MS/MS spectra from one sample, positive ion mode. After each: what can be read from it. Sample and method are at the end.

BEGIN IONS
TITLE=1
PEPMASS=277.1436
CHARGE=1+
93.0701 12 C7H9+
107.0857 12 C8H11+
121.1014 12 C9H13+
135.0807 12 C9H11O+
149.0600 21
157.1013 12 C12H13+
161.0964 14 C11H13O+
165.0913 20 C10H13O2+
171.1169 13 C13H15+
175.1118 14 C12H15O+
189.0912 20 C12H13O2+ (C4H8O2 lost)
189.1274 15 C13H17O+ (C3H4O3 lost)
199.1120 14 C14H15O+ (C2H6O3 lost)
203.1068 100 C13H15O2+ (C3H6O2 lost)
215.1070 15
217.1226 32 C14H17O2+ (C2H4O2 lost)
231.1382 76 C15H19O2+ (CH2O2 lost)
241.1225 26 C16H17O2+ (2 H2O lost)
245.1167 11
259.1332 58 C16H19O3+ (H2O lost)
259.1697 13
277.1439 67 C16H21O4+ (precursor)
END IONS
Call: Level 3: related to the [M+H-H2O]+ ion of artemisinin, CC1CCC2C(C)C(=O)OC3OC4(C)CCC1C32OO4, with +C (+12.0000 Da). Ion formula C16H21O4+. Treat the relationship as a lead only. tR 539 s.

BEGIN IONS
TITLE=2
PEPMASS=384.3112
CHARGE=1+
81.0701 28 C6H9+
93.0700 22 C7H9+
95.0856 36 C7H11+
105.0699 20 C8H9+
107.0857 30 C8H11+
109.1013 31 C8H13+
119.0857 27 C9H11+
121.1011 30 C9H13+
131.0856 21 C10H11+
133.1014 27 C10H13+
145.1014 37
159.1170 26 C12H15+
271.1694 20
275.2375 18 C19H31O+
289.1802 18
313.2525 26 C22H33O+ (H9NO3 lost)
317.1746 25
331.2632 100 C22H35O2+ (2 H2O + NH3 lost)
335.1853 27
349.2014 24
349.2371 18
366.3009 25 C22H40NO3+ (H2O lost)
END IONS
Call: Ion formula C22H42NO4+; adduct and structure open. tR 554 s.

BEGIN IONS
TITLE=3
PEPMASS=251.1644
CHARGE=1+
79.0545 30 C6H7+
81.0702 14 C6H9+
93.0700 52 C7H9+
95.0855 13 C7H11+
107.0856 20 C8H11+
109.0647 12 C7H9O+
119.0854 13 C9H11+
121.1013 34 C9H13+
123.0806 15 C8H11O+
131.0858 19 C10H11+
135.0806 18 C9H11O+
145.1013 38
149.0963 24 C10H13O+
159.1170 21 C12H15+ (C3H8O3 lost)
163.1481 13
169.1012 22
173.1326 30 C13H17+ (C2H6O3 lost)
187.1119 20
191.1434 58 C13H19O+ (C2H4O2 lost)
219.1383 100 C14H19O2+ (CH4O lost)
233.1541 11 C15H21O2+ (H2O lost)
251.1649 48 C15H23O3+ (precursor)
END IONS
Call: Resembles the [M+H]+ spectrum of 8-[3-oxo-2-[(E)-pent-2-enyl]cyclopenten-1-yl]octanoic acid (CCC=CCC1=C(CCCCCCCC(=O)O)CCC1=O, m/z 293.2111); the precursor differs by -C3H6. So [M+H]+ of C15H22O3. Treat the relationship as a lead only. tR 592 s.

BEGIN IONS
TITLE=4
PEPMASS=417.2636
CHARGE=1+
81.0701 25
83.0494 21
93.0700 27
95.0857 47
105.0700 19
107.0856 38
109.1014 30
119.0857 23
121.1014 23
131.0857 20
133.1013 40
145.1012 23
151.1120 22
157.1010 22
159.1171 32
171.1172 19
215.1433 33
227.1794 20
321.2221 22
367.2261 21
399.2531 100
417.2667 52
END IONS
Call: Unassigned. tR 623 s.

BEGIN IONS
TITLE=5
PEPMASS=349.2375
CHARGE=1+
81.0702 59 C6H9+
85.0651 37
93.0701 54 C7H9+
95.0492 41 C6H7O+
95.0856 75 C7H11+
105.0700 44 C8H9+
107.0856 75 C8H11+
109.0652 43 C7H9O+
109.1013 100 C8H13+
119.0857 59 C9H11+
121.1013 60 C9H13+
123.1168 42 C9H15+
133.1015 84 C10H13+
135.0805 36 C9H11O+
135.1170 47 C10H15+
145.1014 50
151.1123 48
159.1174 47 C12H15+
161.0963 57 C11H13O+
189.0913 37 C12H13O2+
317.2113 43 C20H29O3+ (CH4O lost)
349.2347 46 C21H33O4+ (precursor)
END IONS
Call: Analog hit: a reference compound | CC(=O)OCC(=CC(=O)O)CCC1=C(C)CC(=O)C2C(C)(C)CCCC12C | [M+H]+ | delta -27.9949 | -CO. That gives C21H32O4 ([M+H]+). The link is tentative. tR 619 s.

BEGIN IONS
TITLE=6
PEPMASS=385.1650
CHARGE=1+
95.0493 7 C6H7O+
95.0857 6 C7H11+
107.0857 8 C8H11+
111.0442 9 C6H7O2+
135.0807 7 C9H11O+
161.0600 15 C10H9O2+
161.0962 6 C11H13O+
171.0807 16 C12H11O+
173.0601 15 C11H9O2+
183.0806 9 C13H11O+
189.0548 8 C11H9O3+
197.0963 15 C14H13O+
207.0812 7 C15H11O+
211.0757 10 C14H11O2+
215.1068 6 C14H15O2+
225.0914 100 C15H13O2+
235.0756 8 C16H11O2+
243.1020 56 C15H15O3+
253.0863 63 C16H13O3+
261.1124 17 C15H17O4+
271.0968 67 C16H15O4+
289.1075 66 C16H17O5+ (C6H8O lost)
END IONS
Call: Ion formula C22H25O6+; adduct and structure open. tR 590 s.

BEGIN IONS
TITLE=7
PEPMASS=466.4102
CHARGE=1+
85.1016 6 C6H13+
89.0599 39
109.1013 4 C8H13+
133.0861 35
177.1120 5
239.1492 52 C10H23O6+
255.2321 100 C16H31O2+
421.3520 5 C23H49O6+ (C2H7N lost)
466.4135 7 C25H56NO6+ (precursor)
END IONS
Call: C25H56NO6+; most likely C25H52O6 as [M+NH4]+. No structure assigned. tR 656 s.
Structure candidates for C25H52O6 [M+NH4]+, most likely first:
  44% CCCCCCCCCCCCCCCOCCOCCOCCOCCOCCO
  56% something else

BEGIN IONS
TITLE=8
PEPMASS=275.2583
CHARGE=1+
81.0701 10 C6H9+
83.0858 6 C6H11+
85.1014 100 C6H13+
89.0600 11
95.0855 6 C7H11+
99.0804 6 C6H11O+
107.0703 9 C4H11O3+
107.0855 9 C8H11+
109.0649 6
119.0856 10
121.1015 5 C9H13+
133.1013 6
136.0882 8
145.1014 12
147.1171 13
149.0974 6
159.1171 8
163.1121 7
191.1429 6
201.1636 9
205.1585 7
257.1889 6
END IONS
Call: C16H35O3+; most likely C16H34O3 as [M+H]+. No structure assigned. tR 650 s.

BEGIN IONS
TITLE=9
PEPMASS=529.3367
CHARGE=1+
81.0702 16 C6H9+
83.0494 10 C5H7O+
93.0700 15 C7H9+
95.0493 22 C6H7O+
95.0856 10 C7H11+
107.0857 19 C8H11+
109.0649 13 C7H9O+
109.1013 100 C8H13+
121.1013 8 C9H13+
123.1168 11 C9H15+
135.0806 8 C9H11O+
137.0599 13 C8H9O2+
141.0912 14 C8H13O2+
145.1013 9
151.1119 10 C10H15O+
159.1171 11 C12H15+
169.0864 19 C9H13O3+
183.1169 10 C14H15+
193.1589 14 C13H21O+
203.1068 8 C13H15O2+
229.1230 10 C15H17O2+
317.2117 12
END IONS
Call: Ion formula C28H49O9+; adduct and structure open. This ion alone may not settle the call. tR 605 s.

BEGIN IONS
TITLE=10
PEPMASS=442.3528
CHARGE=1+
81.0702 14 C6H9+
85.0650 10 C5H9O+
89.0599 28
93.0700 17 C7H9+
95.0493 9 C6H7O+
95.0857 16 C7H11+
107.0857 19 C8H11+
109.1014 27 C8H13+
119.0857 12 C9H11+
121.0649 41 C8H9O+
121.1014 13 C9H13+
123.1169 10 C9H15+
133.0862 20
133.1012 15 C10H13+
145.1016 12
147.1171 9 C11H15+
159.1170 9 C12H15+
165.0912 32 C10H13O2+
209.1173 10 C12H17O3+
271.1542 100 C14H23O5+
397.2956 17 C23H41O5+ (C2H7N lost)
442.3533 35 C25H48NO5+ (precursor)
END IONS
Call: Ion formula C25H48NO5+; adduct and structure open. tR 635 s.

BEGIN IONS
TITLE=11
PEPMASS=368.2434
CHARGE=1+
81.0701 17 C6H9+
95.0856 26 C7H11+
107.0856 23 C8H11+
109.1013 18 C8H13+
119.0858 19 C9H11+
123.0806 22 C8H11O+
133.1014 18 C10H13+
159.1171 21 C12H15+
171.1170 32 C13H15+
173.1324 19 C13H17+
185.1326 24 C14H17+
189.1275 26 C13H17O+
205.1227 18 C13H17O2+
219.1382 22 C14H19O2+
259.1330 16
273.1853 19 C18H25O2+ (C2H9NO3 lost)
287.2010 20 C19H27O2+ (CH7NO3 lost)
291.1955 19 C18H27O3+ (C2H7NO2 lost)
305.2110 20 C19H29O3+ (CH5NO2 lost)
315.1957 61 C20H27O3+ (2 H2O + NH3 lost)
333.2065 100 C20H29O4+ (H2O + NH3 lost)
351.2174 22 C20H31O5+ (NH3 lost)
END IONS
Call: C20H34NO5+; most likely C20H30O5 as [M+NH4]+. No structure assigned. tR 584 s.

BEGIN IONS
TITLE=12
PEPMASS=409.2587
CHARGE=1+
79.0545 18 C6H7+
81.0701 24 C6H9+
91.0543 14 C7H7+
93.0701 23 C7H9+
95.0493 46 C6H7O+
95.0857 27 C7H11+
105.0700 12 C8H9+
107.0857 20 C8H11+
109.1013 14 C8H13+
113.0598 100 C6H9O2+
119.0857 19 C9H11+
121.1013 22 C9H13+
131.0856 11 C10H11+
133.1013 24 C10H13+
135.1169 12 C10H15+
145.1013 15
147.0806 6 C10H11O+
147.1168 9 C11H15+
159.1172 11 C12H15+
161.0964 6 C11H13O+
173.1328 8 C13H17+
215.1797 9 C16H23+
END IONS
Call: Ion formula C23H37O6+; adduct and structure open. tR 565 s.

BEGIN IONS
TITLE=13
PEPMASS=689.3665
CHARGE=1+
81.0703 2 C6H9+
83.0861 3 C6H11+
85.1015 3 C6H13+
87.0445 2 C4H7O2+
89.0599 15
90.0630 3
91.0546 2 C7H7+
95.0861 3 C7H11+
117.0913 4 C6H13O2+
121.1011 2 C9H13+
133.0863 13
134.0893 3
135.0813 3 C9H11O+
194.2306 2
223.1115 2 C16H15O+
371.2567 5 C22H36NaO3+
653.3473 3
671.3574 22 C39H52NaO8+ (H2O lost)
689.3669 100 C39H54NaO9+ (precursor)
END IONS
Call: C39H54NaO9+; most likely C39H54O9 as [M+Na]+. No structure assigned. This ion alone may not settle the call. tR 639 s.

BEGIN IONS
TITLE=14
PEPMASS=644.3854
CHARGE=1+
81.0700 19 C6H9+
84.0446 13
85.0287 12 C4H5O2+
93.0701 11 C7H9+
95.0492 11 C6H7O+
95.0856 26 C7H11+
102.0551 63
105.0702 10 C8H9+
107.0857 15 C8H11+
109.0649 11 C7H9O+
109.1013 21 C8H13+
119.0856 13 C9H11+
121.1013 10 C9H13+
133.1015 9 C10H13+
135.0804 11 C9H11O+
145.1012 10
147.1166 8 C11H15+
149.0965 9 C10H13O+
211.2057 17 C14H27O+
285.2428 100 C17H33O3+
303.2531 28 C17H35O4+
644.3848 12 C29H58NO14+ (precursor)
END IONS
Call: Ion formula C29H58NO14+; adduct and structure open. tR 566 s.

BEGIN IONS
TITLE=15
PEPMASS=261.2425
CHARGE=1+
85.1014 100 C6H13+
87.0806 7 C5H11O+
89.0599 22
103.0755 10 C5H11O2+
107.0705 14 C4H11O3+
145.1012 4
233.1535 4
END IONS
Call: Ion formula C15H33O3+; adduct and structure open. This ion alone may not settle the call. tR 632 s.

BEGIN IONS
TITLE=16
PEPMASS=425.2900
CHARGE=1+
81.0702 26 C6H9+
83.0494 16 C5H7O+
93.0700 22 C7H9+
95.0493 38 C6H7O+
95.0856 20 C7H11+
105.0701 21 C8H9+
107.0856 23 C8H11+
109.0650 21 C7H9O+
109.1014 100 C8H13+
119.0858 16 C9H11+
121.0649 13 C8H9O+
121.1012 15 C9H13+
123.0806 12 C8H11O+
123.1171 13 C9H15+
133.1013 16 C10H13+
135.0804 12 C9H11O+
135.1170 14 C10H15+
137.0602 13 C8H9O2+
145.1013 16
151.1120 14 C10H15O+
155.0707 28
159.1169 20 C12H15+
END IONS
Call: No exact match. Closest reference: Radiclonic acid, CCC(C)CC(C)CC(CO)CC(C)C=C(C)C=C(CC(C)C(=O)O)C(=O)O ([M+H]+ 397.2949), shifted by +27.9949 (+CO). Ion C24H41O6+, neutral C24H40O6. The scaffold is a hypothesis. tR 571 s.

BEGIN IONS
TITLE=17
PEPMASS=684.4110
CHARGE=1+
81.0701 12 C6H9+
83.0858 58 C6H11+
95.0856 9 C7H11+
109.1013 100 C8H13+
111.0806 44 C7H11O+
123.1167 12 C9H15+
129.0913 14 C7H13O2+
133.1015 12 C10H13+
135.1169 9 C10H15+
149.1328 9 C11H17+
151.1119 10 C10H15O+
159.1172 10 C12H15+
161.1327 9 C12H17+
173.0600 8 C11H9O2+
175.1120 9 C12H15O+
225.0912 12 C15H13O2+
267.1025 14 C17H15O3+
285.1140 21
303.1225 18 C17H19O5+
395.1844 10
503.2816 17
521.2909 25 C32H41O6+
END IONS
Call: C39H58NO9+; most likely C39H54O9 as [M+NH4]+. No structure assigned. tR 641 s.

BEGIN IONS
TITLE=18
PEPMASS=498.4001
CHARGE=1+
81.0701 7 C6H9+
83.0859 6 C6H11+
85.1013 24 C6H13+
87.0442 7 C4H7O2+
89.0599 100 C4H9O2+
93.0700 7 C7H9+
95.0858 8 C7H11+
102.0551 92
105.0699 6 C8H9+
107.0857 9 C8H11+
109.1013 11 C8H13+
119.0858 7 C9H11+
120.0658 10
131.1070 7 C7H15O2+
133.0861 49 C6H13O3+
133.1011 7 C10H13+
159.1172 5 C12H15+
177.1122 11 C8H17O4+
229.2163 8 C14H29O2+
255.1702 13
256.1740 13
327.2015 14 C14H31O8+
END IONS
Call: Ion formula C25H56NO8+; adduct and structure open. Class: Organooxygen compounds. tR 624 s.

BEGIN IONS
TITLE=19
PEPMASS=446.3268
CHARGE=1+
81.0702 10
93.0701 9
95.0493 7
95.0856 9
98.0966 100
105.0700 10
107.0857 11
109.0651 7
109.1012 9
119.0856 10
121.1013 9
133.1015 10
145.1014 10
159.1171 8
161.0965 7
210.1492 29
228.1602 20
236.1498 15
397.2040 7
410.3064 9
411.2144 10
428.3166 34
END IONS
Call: Unknown. tR 578 s.

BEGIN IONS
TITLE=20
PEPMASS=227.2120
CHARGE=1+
81.0701 4 C6H9+
83.0857 4 C6H11+
95.0856 6 C7H11+
100.1122 59 C6H14N+
209.1655 20
210.1854 100 C13H24NO+ (NH3 lost)
227.2109 8 C13H27N2O+ (precursor)
END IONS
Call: C13H27N2O+; most likely C13H26N2O as [M+H]+. No structure assigned. tR 553 s.

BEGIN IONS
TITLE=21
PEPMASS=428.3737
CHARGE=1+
81.0702 10 C6H9+
83.0858 6 C6H11+
93.0700 6 C7H9+
95.0856 14 C7H11+
97.1014 6 C7H13+
99.0442 9 C5H7O2+
107.0857 7 C8H11+
109.1013 9 C8H13+
121.1013 13 C9H13+
133.1012 4 C10H13+
135.1170 7 C10H15+
247.2422 5
309.2792 100 C20H37O2+
428.3740 41 C25H50NO4+ (precursor)
END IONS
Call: Ion formula C25H50NO4+; adduct and structure open. tR 607 s.

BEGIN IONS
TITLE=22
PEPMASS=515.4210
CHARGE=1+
81.0702 11 C6H9+
84.0810 6 C5H10N+
93.0700 4 C7H9+
95.0857 10 C7H11+
107.0857 6 C8H11+
109.1014 7 C8H13+
114.0915 74 C6H12NO+
121.1013 4 C9H13+
123.1170 4 C9H15+
131.1181 58 C6H15N2O+
135.1168 4 C10H15+
137.1327 7 C10H17+
143.1181 7 C7H15N2O+
149.1327 4 C11H17+
199.1806 7 C11H23N2O+
335.3062 5 C21H39N2O+
403.3689 26 C26H47N2O+
471.4315 100 C31H55N2O+ (CO2 lost)
515.4241 6 C32H55N2O3+ (precursor)
END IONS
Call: C32H55N2O3+; most likely C32H54N2O3 as [M+H]+. No structure assigned. Class: Prenol lipids. tR 583 s.

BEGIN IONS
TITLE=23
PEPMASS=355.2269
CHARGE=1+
81.0700 13 C6H9+
93.0701 8 C7H9+
95.0857 11 C7H11+
105.0700 6 C8H9+
107.0856 13 C8H11+
109.1013 15 C8H13+
115.0755 7 C6H11O2+
119.0858 8 C9H11+
121.1015 9 C9H13+
133.1013 17 C10H13+
145.1015 7
151.1122 9 C10H15O+
159.1170 8 C12H15+
171.1172 7 C13H15+
183.1170 100 C14H15+
197.1326 21 C15H17+
207.1171 13 C16H15+
225.1278 49 C16H17O+
239.1432 40 C17H19O+
263.1794 7 C20H23+ (C3H8O3 lost)
281.1904 91 C20H25O+ (C3H6O2 lost)
323.2009 27 C22H27O2+ (CH4O lost)
END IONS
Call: Ion formula C23H31O3+; adduct and structure open. tR 635 s.

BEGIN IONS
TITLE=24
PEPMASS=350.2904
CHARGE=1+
85.1014 72 C6H13+
87.0805 4 C5H11O+
89.0599 100
99.1170 6 C7H15+
103.0754 6 C5H11O2+
107.0704 5 C4H11O3+
117.0547 28 C5H9O3+
133.0861 18
135.0653 5 C5H11O4+
151.0967 91 C6H15O4+
165.1123 6 C7H17O4+
333.2636 5 C18H37O5+ (NH3 lost)
333.3005 9
END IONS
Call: C18H40NO5+; most likely C18H36O5 as [M+NH4]+. No structure assigned. tR 655 s.
Structure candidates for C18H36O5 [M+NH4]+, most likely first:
  8% CCCCCCCCCCCOCCOCCOCC(=O)OC (in silico)
  4% CCCCCCCCCCCOCCOCCOCCOC=O (in silico)
  88% something else

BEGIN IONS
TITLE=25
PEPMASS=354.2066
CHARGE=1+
81.0704 7 C6H9+
95.0856 9 C7H11+
107.0857 8 C8H11+
109.1013 9 C8H13+
119.0854 11 C9H11+
121.1016 6 C9H13+
133.1011 8 C10H13+
145.1018 5
147.1172 5 C11H15+
150.0910 8 C9H12NO+
157.1018 6 C12H13+
159.1174 5 C12H15+
161.1332 5 C12H17+
235.1693 8 C15H23O2+
266.1179 5 C17H16NO2+ (C5H12O lost)
277.1816 5
290.1910 5 C21H24N+ (CH2O2 + H2O lost)
305.1759 6
308.2023 11
318.2412 18
336.1966 54 C22H26NO2+ (H2O lost)
354.2083 100 C22H28NO3+ (precursor)
END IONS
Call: Ion formula C22H28NO3+; adduct and structure open. tR 608 s.

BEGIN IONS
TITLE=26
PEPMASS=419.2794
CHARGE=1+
81.0701 10 C6H9+
85.0649 7 C5H9O+
93.0700 9 C7H9+
95.0493 8 C6H7O+
95.0856 9 C7H11+
97.0650 7 C6H9O+
105.0699 7 C8H9+
107.0857 13 C8H11+
109.0648 9 C7H9O+
109.1013 9 C8H13+
119.0859 7 C9H11+
121.1015 9 C9H13+
123.0807 7 C8H11O+
125.0961 10 C8H13O+
133.1014 8 C10H13+
135.0805 12 C9H11O+
137.0962 8 C9H13O+
145.1013 7
149.0963 7 C10H13O+
181.1225 35 C11H17O2+
209.1172 52 C12H17O3+
419.2806 100 C25H39O5+ (precursor)
END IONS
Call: Ion formula C25H39O5+; adduct and structure open. tR 595 s.

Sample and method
Source given for the study: Ocean Environmental Samples
Instrument: Q Exactive
Study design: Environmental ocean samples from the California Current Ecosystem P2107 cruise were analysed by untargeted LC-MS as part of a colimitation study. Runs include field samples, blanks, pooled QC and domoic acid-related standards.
Method: Q Exactive
Title: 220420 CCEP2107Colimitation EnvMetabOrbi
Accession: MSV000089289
